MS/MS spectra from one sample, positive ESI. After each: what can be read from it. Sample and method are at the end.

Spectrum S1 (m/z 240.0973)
70.066 65 C4H8N+ (loss of C6H6N2O4)
89.060 288 C4H9O2+ (loss of C6H5N3O2)
91.875 54
109.102 72 C8H13+ (loss of C2HN3O4)
114.066 850 C4H8N3O+ (loss of C6H6O3)
130.974 93
133.086 92
140.045 92 C5H6N3O2+ (loss of C5H8O2)
174.940 71
176.955 72
194.092 354 C9H12N3O2+ (loss of CH2O2)
194.117 78
196.986 66
240.098 999 C10H14N3O4+ precursor
Annotation?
Ion formula probably C10H14N3O4+. tR 8.1 min.

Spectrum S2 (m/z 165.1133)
59.061 142 C2H7N2+ (loss of C6H6N2)
83.060 563 C4H7N2+ (loss of C4H6N2)
107.060 140 C6H7N2+ (loss of C2H6N2)
108.044 57
115.964 90
120.081 152
123.091 85 C7H11N2+ (loss of CH2N2)
124.087 999 C6H10N3+ (loss of C2H3N)
125.071 108
125.082 233 C5H9N4+ (loss of C3H4)
133.974 43
142.967 156
147.092 56
148.087 403 C8H10N3+ (loss of NH3)
149.071 77
149.082 79 C7H9N4+ (loss of CH4)
165.114 654 C8H13N4+ precursor
Which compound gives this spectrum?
Ion formula C8H13N4+; adduct and structure open. tR 8.3 min.

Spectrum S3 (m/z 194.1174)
58.066 188 C3H8N+ (loss of C8H8O2)
89.059 21
91.964 48
107.049 23
112.966 45
130.978 36
135.044 584 C8H7O2+ (loss of C3H9N)
136.039 18
152.082 31
152.935 22
153.066 269
170.945 162
176.081 20
194.117 999 C11H16NO2+ precursor
Annotation?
Ion formula C11H16NO2+; adduct and structure open. tR 8.5 min.

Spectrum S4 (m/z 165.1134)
59.061 116 C2H7N2+ (loss of C6H6N2)
83.060 579 C4H7N2+ (loss of C4H6N2)
107.060 143 C6H7N2+ (loss of C2H6N2)
108.044 48
120.081 89
123.091 88 C7H11N2+ (loss of CH2N2)
124.087 999 C6H10N3+ (loss of C2H3N)
125.071 92
125.082 263 C5H9N4+ (loss of C3H4)
142.967 71
147.092 57
148.087 457 C8H10N3+ (loss of NH3)
149.071 42
149.082 46 C7H9N4+ (loss of CH4)
165.113 591 C8H13N4+ precursor
What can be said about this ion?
Ion formula C8H13N4+; adduct and structure open. tR 8.8 min.

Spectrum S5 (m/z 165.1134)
59.061 119 C2H7N2+ (loss of C6H6N2)
83.060 554 C4H7N2+ (loss of C4H6N2)
107.060 111 C6H7N2+ (loss of C2H6N2)
120.081 41
123.092 98 C7H11N2+ (loss of CH2N2)
124.087 999 C6H10N3+ (loss of C2H3N)
125.071 91
125.082 237 C5H9N4+ (loss of C3H4)
147.091 55
148.087 418 C8H10N3+ (loss of NH3)
149.071 37
149.082 51 C7H9N4+ (loss of CH4)
165.113 645 C8H13N4+ precursor
What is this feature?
Ion formula C8H13N4+; adduct and structure open. tR 9.3 min.

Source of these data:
Mass spectrometer: Q Exactive
Run type: blank
Method: C18 RP-UHPLC positive mode, Q Exactive
Study: SEED Grants - - Urine
Keywords: GNPS, Urine, SEED Grants, Metabolomics
